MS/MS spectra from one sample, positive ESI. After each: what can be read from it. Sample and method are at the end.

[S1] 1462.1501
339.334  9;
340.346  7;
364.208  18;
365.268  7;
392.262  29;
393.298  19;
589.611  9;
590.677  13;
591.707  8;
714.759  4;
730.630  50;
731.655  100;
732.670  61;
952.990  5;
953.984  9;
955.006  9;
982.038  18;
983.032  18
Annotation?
No annotation. tR 3555 s.

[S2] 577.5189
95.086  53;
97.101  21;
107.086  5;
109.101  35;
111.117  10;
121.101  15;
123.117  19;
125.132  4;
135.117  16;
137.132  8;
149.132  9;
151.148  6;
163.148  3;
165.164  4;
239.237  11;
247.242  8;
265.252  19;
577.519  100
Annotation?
The ion is C37H69O4+. Likely class: Glycerolipids. tR 3569 s.
Annotated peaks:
  95.086 C7H11+
  97.101 C7H13+
  107.086 C8H11+
  109.101 C8H13+
  111.117 C8H15+
  121.101 C9H13+
  123.117 C9H15+
  125.132 C9H17+
  135.117 C10H15+
  137.132 C10H17+
  149.132 C11H17+
  151.148 C11H19+
  163.148 C12H19+
  165.164 C12H21+
  239.237 C16H31O+
  247.242 C18H31+
  265.252 C18H33O+
  577.519 C37H69O4+ precursor

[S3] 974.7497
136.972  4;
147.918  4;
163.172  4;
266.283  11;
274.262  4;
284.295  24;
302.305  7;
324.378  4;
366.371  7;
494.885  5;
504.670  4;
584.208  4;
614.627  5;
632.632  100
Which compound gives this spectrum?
Ion C54H104NO13+, likely [M+H]+ of C54H103NO13; structure open. Likely class: Sphingolipids. tR 3554 s.
Annotated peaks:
  284.295 C18H38NO+
  302.305 C18H40NO2+
  366.371 C24H48NO+
  632.632 C42H82NO2+

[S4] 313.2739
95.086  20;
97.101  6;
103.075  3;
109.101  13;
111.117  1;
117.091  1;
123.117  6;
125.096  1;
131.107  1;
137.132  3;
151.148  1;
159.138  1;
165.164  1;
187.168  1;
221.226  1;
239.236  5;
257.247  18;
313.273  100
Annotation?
The ion is C19H37O3+. Likely class: Glycerolipids. tR 3558 s.
Annotated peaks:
  95.086 C7H11+
  97.101 C7H13+
  103.075 C5H11O2+
  109.101 C8H13+
  111.117 C8H15+
  117.091 C6H13O2+
  123.117 C9H15+
  131.107 C7H15O2+
  137.132 C10H17+
  151.148 C11H19+
  221.226 C16H29+
  239.236 C16H31O+
  257.247 C16H33O2+
  313.273 C19H37O3+ precursor

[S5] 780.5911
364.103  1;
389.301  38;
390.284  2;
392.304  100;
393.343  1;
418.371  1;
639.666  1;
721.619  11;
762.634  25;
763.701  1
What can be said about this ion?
The ion is C45H83NO7P+. Likely class: Glycerophospholipids. tR 3546 s.

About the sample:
Organism: Homo sapiens
Mass spectrometer: LTQ Orbitrap Velos
Material: cultured lung cells, lipid extract
Strain: Calu-3
Time: 36 h
Treatment: mock infection
Extract: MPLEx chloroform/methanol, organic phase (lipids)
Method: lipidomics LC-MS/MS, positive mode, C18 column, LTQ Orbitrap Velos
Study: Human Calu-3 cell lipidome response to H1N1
Keywords: omics, lipidomics, H7N9
Repository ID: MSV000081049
